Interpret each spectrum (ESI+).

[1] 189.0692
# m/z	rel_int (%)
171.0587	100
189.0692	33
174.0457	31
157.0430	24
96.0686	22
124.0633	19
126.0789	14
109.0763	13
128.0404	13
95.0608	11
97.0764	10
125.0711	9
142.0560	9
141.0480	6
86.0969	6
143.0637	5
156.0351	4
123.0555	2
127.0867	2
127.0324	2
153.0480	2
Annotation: The ion is C7H13N2O2S+. Estimated probability 0.94. Elutes at 0.9 min.
Assigned peaks: 189.0692 precursor; 171.0587 C7H11N2OS+ (loss of H2O); 157.0430 C6H9N2OS+ (loss of CH4O); 143.0637 C6H11N2S+ (loss of CH2O2); 141.0480 C6H9N2S+ (loss of CH4O2); 125.0711 C6H9N2O+ (loss of CH4OS); 124.0633 C6H8N2O+•; 109.0763 C6H9N2+ (loss of CH4O2S); 97.0764 C5H9N2+ (loss of C2H4O2S); 95.0608 C5H7N2+ (loss of C2H6O2S); 86.0969 C5H12N+

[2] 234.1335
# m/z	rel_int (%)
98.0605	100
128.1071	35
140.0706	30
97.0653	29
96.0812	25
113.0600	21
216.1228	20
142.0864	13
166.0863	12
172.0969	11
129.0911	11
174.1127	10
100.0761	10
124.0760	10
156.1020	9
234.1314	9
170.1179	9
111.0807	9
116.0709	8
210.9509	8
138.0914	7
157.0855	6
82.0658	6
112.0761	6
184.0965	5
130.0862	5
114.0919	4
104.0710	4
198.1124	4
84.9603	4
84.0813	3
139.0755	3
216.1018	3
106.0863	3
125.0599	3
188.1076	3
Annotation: Likely formula C10H19NO5 ([M+H]+, ion C10H20NO5+). Estimated probability 0.86. Elutes at 1.1 min.
Assigned peaks: 234.1314 precursor; 216.1228 C10H18NO4+ (loss of H2O); 184.0965 C9H14NO3+ (loss of CH6O2); 174.1127 C8H16NO3+ (loss of C2H4O2); 172.0969 C8H14NO3+ (loss of C2H6O2); 170.1179 C9H16NO2+ (loss of CH2O2 + H2O); 166.0863 C9H12NO2+ (loss of CH8O3); 157.0855 C8H13O3+ (loss of C2H7NO2); 156.1020 C8H14NO2+ (loss of C2H6O3); 142.0864 C7H12NO2+ (loss of C3H8O3); 140.0706 C7H10NO2+ (loss of C3H10O3); 138.0914 C8H12NO+ (loss of C2H8O4); 130.0862 C6H12NO2+; 129.0911 C7H13O2+; 128.1071 C7H14NO+; 124.0760 C7H10NO+; 116.0709 C5H10NO2+; 113.0600 C6H9O2+; 112.0761 C6H10NO+; 111.0807 C7H11O+; 100.0761 C5H10NO+; 98.0605 C5H8NO+; 97.0653 C6H9O+; 96.0812 C6H10N+; 82.0658 C5H8N+

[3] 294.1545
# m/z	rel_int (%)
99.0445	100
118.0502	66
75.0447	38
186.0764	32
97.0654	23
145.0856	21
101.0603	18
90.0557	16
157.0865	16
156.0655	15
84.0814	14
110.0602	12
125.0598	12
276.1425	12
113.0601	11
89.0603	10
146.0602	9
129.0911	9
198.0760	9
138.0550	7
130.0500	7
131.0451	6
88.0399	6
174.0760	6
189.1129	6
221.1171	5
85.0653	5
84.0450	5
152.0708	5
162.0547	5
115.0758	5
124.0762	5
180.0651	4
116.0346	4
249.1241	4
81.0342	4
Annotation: Likely formula C12H23NO7 ([M+H]+, ion C12H24NO7+). Estimated probability 0.95. Elutes at 1.1 min.
Assigned peaks: 198.0760 C9H12NO4+ (loss of C3H12O3); 189.1129 C9H17O4+; 180.0651 C9H10NO3+; 174.0760 C7H12NO4+; 162.0547 C9H8NO2+; 157.0865 C8H13O3+; 156.0655 C7H10NO3+; 152.0708 C8H10NO2+; 146.0602 C9H8NO+; 145.0856 C7H13O3+; 138.0550 C7H8NO2+; 130.0500 C5H8NO3+; 129.0911 C7H13O2+; 125.0598 C7H9O2+; 124.0762 C7H10NO+; 118.0502 C4H8NO3+; 116.0346 C4H6NO3+; 115.0758 C6H11O2+; 113.0601 C6H9O2+; 110.0602 C6H8NO+; 101.0603 C5H9O2+; 99.0445 C5H7O2+; 97.0654 C6H9O+; 90.0557 C3H8NO2+; 89.0603 C4H9O2+; 88.0399 C3H6NO2+; 85.0653 C5H9O+; 84.0814 C5H10N+; 84.0450 C4H6NO+; 81.0342 C5H5O+; 75.0447 C3H7O2+

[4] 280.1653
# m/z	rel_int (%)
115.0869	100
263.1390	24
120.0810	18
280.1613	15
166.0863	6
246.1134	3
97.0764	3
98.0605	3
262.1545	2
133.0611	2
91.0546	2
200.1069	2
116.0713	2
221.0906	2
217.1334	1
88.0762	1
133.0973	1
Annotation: Likely formula C14H21N3O3 ([M+H]+, ion C14H22N3O3+). Likely class: Carboxylic acids and derivatives. Estimated probability 0.99. Elutes at 1.0 min.
Ranked candidates for C14H21N3O3 [M+H]+: 2-[[(2R)-2,5-diaminopentanoyl]amino]-3-phenylpropanoic acid, NCCCC(N)C(=O)NC(Cc1ccccc1)C(=O)O (in silico) (13%); other (87%)
Assigned peaks: 263.1390 C14H19N2O3+ (loss of NH3); 166.0863 C9H12NO2+; 120.0810 C8H10N+; 115.0869 C5H11N2O+

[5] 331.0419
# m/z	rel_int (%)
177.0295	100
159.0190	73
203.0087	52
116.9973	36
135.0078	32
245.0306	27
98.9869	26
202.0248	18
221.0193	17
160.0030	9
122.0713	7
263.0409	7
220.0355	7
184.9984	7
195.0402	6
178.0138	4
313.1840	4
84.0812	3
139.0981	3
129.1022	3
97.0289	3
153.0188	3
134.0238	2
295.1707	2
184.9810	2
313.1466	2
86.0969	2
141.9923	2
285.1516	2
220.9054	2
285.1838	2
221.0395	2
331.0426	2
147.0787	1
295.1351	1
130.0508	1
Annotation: Not annotated. Elutes at 0.9 min.

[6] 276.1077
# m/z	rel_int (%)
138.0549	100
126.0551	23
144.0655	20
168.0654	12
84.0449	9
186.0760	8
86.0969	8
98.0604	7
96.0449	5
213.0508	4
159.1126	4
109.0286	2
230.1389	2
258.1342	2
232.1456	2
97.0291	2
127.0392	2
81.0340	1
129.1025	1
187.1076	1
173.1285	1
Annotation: The ion is C11H18NO7+. Likely class: Organooxygen compounds. Estimated probability 1.00. Elutes at 0.9 min.
Assigned peaks: 186.0760 C8H12NO4+ (loss of C3H6O3); 168.0654 C8H10NO3+; 144.0655 C6H10NO3+; 138.0549 C7H8NO2+; 126.0551 C6H8NO2+; 98.0604 C5H8NO+; 96.0449 C5H6NO+; 86.0969 C5H12N+; 84.0449 C4H6NO+

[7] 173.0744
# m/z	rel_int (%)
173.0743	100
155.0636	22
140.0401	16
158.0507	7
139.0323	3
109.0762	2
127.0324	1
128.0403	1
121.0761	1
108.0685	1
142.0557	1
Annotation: Likely formula C7H12N2OS ([M+H]+, ion C7H13N2OS+). Estimated probability 0.94. Elutes at 1.0 min.
Assigned peaks: 173.0743 precursor; 155.0636 C7H11N2S+ (loss of H2O); 140.0401 C6H8N2S+•; 139.0323 C6H7N2S+ (loss of CH6O); 127.0324 C5H7N2S+ (loss of C2H6O); 121.0761 C7H9N2+ (loss of H4OS); 109.0762 C6H9N2+ (loss of CH4OS)

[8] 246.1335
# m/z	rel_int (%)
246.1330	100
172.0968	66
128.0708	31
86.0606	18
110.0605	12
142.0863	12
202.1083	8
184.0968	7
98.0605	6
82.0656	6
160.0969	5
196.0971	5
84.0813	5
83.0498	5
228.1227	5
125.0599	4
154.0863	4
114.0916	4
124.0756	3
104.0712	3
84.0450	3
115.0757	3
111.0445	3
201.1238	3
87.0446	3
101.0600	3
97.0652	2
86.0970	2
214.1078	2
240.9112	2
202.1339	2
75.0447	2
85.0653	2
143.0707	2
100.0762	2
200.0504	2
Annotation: Likely formula C11H19NO5 ([M+H]+, ion C11H20NO5+). Estimated probability 0.72. Elutes at 1.0 min.
Assigned peaks: 246.1330 precursor; 228.1227 C11H18NO4+ (loss of H2O); 202.1083 C9H16NO4+ (loss of C2H4O); 196.0971 C10H14NO3+ (loss of CH6O2); 184.0968 C9H14NO3+ (loss of C2H6O2); 172.0968 C8H14NO3+ (loss of C3H6O2); 160.0969 C7H14NO3+ (loss of C4H6O2); 154.0863 C8H12NO2+ (loss of C3H8O3); 142.0863 C7H12NO2+; 128.0708 C6H10NO2+; 125.0599 C7H9O2+; 124.0756 C7H10NO+; 115.0757 C6H11O2+; 114.0916 C6H12NO+; 111.0445 C6H7O2+; 110.0605 C6H8NO+; 104.0712 C4H10NO2+; 98.0605 C5H8NO+; 87.0446 C4H7O2+; 86.0606 C4H8NO+; 84.0813 C5H10N+; 84.0450 C4H6NO+; 83.0498 C5H7O+; 82.0656 C5H8N+

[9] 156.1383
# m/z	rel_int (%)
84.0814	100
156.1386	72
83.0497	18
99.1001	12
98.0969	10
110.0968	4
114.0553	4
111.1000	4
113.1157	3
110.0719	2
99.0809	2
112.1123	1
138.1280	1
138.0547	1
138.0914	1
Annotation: The ion is C9H18NO+. Estimated probability 1.00. Elutes at 0.9 min.
Assigned peaks: 156.1386 precursor; 110.0968 C7H12N+ (loss of C2H6O); 98.0969 C6H12N+ (loss of C3H6O); 84.0814 C5H10N+ (loss of C4H8O); 83.0497 C5H7O+ (loss of C4H11N)

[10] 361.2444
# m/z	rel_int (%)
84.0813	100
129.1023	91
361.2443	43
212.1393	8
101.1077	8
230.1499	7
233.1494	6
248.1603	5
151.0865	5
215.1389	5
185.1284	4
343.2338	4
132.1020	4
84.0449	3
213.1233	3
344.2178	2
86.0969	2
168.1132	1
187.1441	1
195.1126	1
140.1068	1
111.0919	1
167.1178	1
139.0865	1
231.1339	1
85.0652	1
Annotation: Likely formula C16H32N4O5 ([M+H]+, ion C16H33N4O5+). Likely class: Polypeptides. Estimated probability 0.96. Elutes at 1.0 min.
Ranked candidates for C16H32N4O5 [M+H]+: Thr-Lys-Leu, CC(C)CC(NC(=O)C(CCCCN)NC(=O)C(N)C(C)O)C(=O)O (27%); Thr-Lys-Ile, CCC(C)C(NC(=O)C(CCCCN)NC(=O)C(N)C(C)O)C(=O)O (5%); other (68%)
Assigned peaks: 361.2443 precursor; 343.2338 C16H31N4O4+ (loss of H2O); 248.1603 C10H22N3O4+; 233.1494 C10H21N2O4+; 230.1499 C10H20N3O3+; 215.1389 C10H19N2O3+; 212.1393 C10H18N3O2+; 185.1284 C9H17N2O2+; 151.0865 C8H11N2O+; 129.1023 C6H13N2O+; 101.1077 C5H13N2+; 84.0813 C5H10N+

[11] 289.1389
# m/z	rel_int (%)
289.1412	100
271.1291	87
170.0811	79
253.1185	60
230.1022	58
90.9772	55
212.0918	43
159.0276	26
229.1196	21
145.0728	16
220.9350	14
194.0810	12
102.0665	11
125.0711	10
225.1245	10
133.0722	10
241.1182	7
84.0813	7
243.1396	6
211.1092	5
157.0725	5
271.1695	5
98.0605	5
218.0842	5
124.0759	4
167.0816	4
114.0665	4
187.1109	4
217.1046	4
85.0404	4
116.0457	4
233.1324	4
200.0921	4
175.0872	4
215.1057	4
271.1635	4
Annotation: The ion is C12H21N2O6+. Estimated probability 1.00. Elutes at 1.1 min.
Assigned peaks: 289.1412 precursor; 271.1291 C12H19N2O5+ (loss of H2O); 253.1185 C12H17N2O4+ (loss of 2 H2O); 241.1182 C11H17N2O4+ (loss of CH4O2); 230.1022 C10H16NO5+ (loss of C2H5NO); 229.1196 C10H17N2O4+ (loss of C2H4O2); 225.1245 C11H17N2O3+ (loss of CH2O2 + H2O); 212.0918 C10H14NO4+ (loss of C2H7NO2); 200.0921 C9H14NO4+ (loss of C3H7NO2); 194.0810 C10H12NO3+ (loss of C2H9NO3); 175.0872 C10H11N2O+; 170.0811 C8H12NO3+; 167.0816 C8H11N2O2+; 125.0711 C6H9N2O+; 124.0759 C7H10NO+; 98.0605 C5H8NO+; 85.0404 C3H5N2O+; 84.0813 C5H10N+

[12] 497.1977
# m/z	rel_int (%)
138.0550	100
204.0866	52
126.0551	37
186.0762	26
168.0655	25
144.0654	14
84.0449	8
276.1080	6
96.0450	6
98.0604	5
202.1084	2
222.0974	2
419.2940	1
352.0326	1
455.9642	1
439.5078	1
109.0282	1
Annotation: Putatively (NAG)(NAM)-None (C19H32N2O13, [M+H]+): C(=O)(O)C(C)OC1C(NC(C)=O)C(O)OC(CO)C1OC1OC(CO)C(O)C(O)C1NC(C)=O Stereochemistry is not determined. Elutes at 0.9 min.
Assigned peaks: 276.1080 C11H18NO7+ (*C1C(CO)OC(O)C(NC(C)=O)C1OC(C)C(=O)O); 204.0866 C8H14NO5+ HexNAc oxonium; 186.0762 C8H12NO4+; 168.0655 C8H10NO3+; 144.0654 C6H10NO3+; 138.0550 C7H8NO2+; 126.0551 C6H8NO2+; 98.0604 C5H8NO+; 84.0449 C4H6NO+

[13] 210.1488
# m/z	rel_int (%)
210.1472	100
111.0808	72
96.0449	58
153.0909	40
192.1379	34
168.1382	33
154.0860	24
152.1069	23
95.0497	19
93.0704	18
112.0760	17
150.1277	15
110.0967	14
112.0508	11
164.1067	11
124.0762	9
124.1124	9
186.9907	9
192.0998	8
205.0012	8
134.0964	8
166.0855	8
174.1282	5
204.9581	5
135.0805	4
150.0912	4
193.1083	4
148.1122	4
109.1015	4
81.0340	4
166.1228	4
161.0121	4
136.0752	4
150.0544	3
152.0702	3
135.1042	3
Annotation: Not annotated. Elutes at 1.1 min.

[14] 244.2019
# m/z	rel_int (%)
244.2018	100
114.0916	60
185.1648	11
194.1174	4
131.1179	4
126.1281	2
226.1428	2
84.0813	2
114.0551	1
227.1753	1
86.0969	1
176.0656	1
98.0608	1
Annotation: The ion is C12H26N3O2+. Likely class: Carboxylic acids and derivatives. Estimated probability 1.00. Elutes at 0.9 min.
Assigned peaks: 244.2018 precursor; 185.1648 C10H21N2O+ (loss of C2H5NO); 131.1179 C6H15N2O+; 126.1281 C8H16N+; 114.0916 C6H12NO+

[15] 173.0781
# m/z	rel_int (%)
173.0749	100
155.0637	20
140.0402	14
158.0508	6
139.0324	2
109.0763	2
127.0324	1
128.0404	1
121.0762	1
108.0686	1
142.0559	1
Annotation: No annotation. Elutes at 1.0 min.

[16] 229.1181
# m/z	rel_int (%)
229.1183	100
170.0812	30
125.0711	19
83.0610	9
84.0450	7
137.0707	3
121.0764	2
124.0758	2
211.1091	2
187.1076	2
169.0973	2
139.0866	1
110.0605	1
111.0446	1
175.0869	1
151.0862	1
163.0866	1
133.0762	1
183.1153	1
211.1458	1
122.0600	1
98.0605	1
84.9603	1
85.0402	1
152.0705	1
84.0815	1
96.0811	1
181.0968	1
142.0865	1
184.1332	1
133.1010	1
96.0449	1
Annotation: The ion is C10H17N2O4+. Estimated probability 0.98. Elutes at 1.0 min.
Assigned peaks: 229.1183 precursor; 211.1091 C10H15N2O3+ (loss of H2O); 187.1076 C8H15N2O3+ (loss of C2H2O); 175.0869 C10H11N2O+ (loss of 3 H2O); 170.0812 C8H12NO3+ (loss of C2H5NO); 169.0973 C8H13N2O2+ (loss of C2H4O2); 151.0862 C8H11N2O+ (loss of C2H6O3); 139.0866 C7H11N2O+ (loss of C3H6O3); 137.0707 C7H9N2O+ (loss of C3H8O3); 125.0711 C6H9N2O+; 124.0758 C7H10NO+; 121.0764 C7H9N2+; 111.0446 C6H7O2+; 110.0605 C6H8NO+; 84.0450 C4H6NO+; 83.0610 C4H7N2+

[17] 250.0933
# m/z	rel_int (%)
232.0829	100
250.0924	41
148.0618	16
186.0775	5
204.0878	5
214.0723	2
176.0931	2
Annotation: Likely formula C10H11N5O3 ([M+H]+, ion C10H12N5O3+). Estimated probability 0.97. Elutes at 0.9 min.
Ranked candidates for C10H11N5O3 [M+H]+: O=C(O)C(=CCNc1ncnc2nc[nH]c12)CO (in silico) (8%); 8,5'-Cyclo-2'-deoxyadenosine, Nc1ncnc2c1nc1n2C2CC(O)C(O2)C1O (6%); other (86%)
Assigned peaks: 250.0924 precursor; 232.0829 C10H10N5O2+ (loss of H2O); 204.0878 C9H10N5O+ (loss of CH2O2); 186.0775 C9H8N5+ (loss of CH2O2 + H2O); 148.0618 C6H6N5+

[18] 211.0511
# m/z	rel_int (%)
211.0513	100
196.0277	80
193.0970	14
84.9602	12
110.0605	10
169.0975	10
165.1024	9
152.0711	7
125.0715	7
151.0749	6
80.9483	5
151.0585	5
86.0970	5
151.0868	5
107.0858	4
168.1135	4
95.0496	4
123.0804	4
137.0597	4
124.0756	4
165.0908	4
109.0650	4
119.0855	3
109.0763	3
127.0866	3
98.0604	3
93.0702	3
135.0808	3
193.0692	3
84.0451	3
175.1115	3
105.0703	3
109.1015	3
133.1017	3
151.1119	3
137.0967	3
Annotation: The ion is C7H12N2NaO2S+. This ion alone may not settle the call. Estimated probability 0.92. Elutes at 0.9 min.
Assigned peaks: 211.0513 precursor; 127.0866 C6H11N2O+ (loss of CHNaOS); 125.0715 C6H9N2O+ (loss of CH3NaOS); 124.0756 C7H10NO+ (loss of H2NNaOS); 110.0605 C6H8NO+; 109.0763 C6H9N2+; 109.0650 C7H9O+; 95.0496 C6H7O+; 86.0970 C5H12N+

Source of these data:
Source given for the study: environmental samples
Instrument: Q Exactive
Preparation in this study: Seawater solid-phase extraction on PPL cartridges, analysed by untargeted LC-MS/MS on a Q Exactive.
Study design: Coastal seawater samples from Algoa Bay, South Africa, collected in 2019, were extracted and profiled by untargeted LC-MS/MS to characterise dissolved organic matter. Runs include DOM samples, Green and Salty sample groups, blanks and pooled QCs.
Extract: PPL solid-phase extraction
Material: coastal sea water DOM
Data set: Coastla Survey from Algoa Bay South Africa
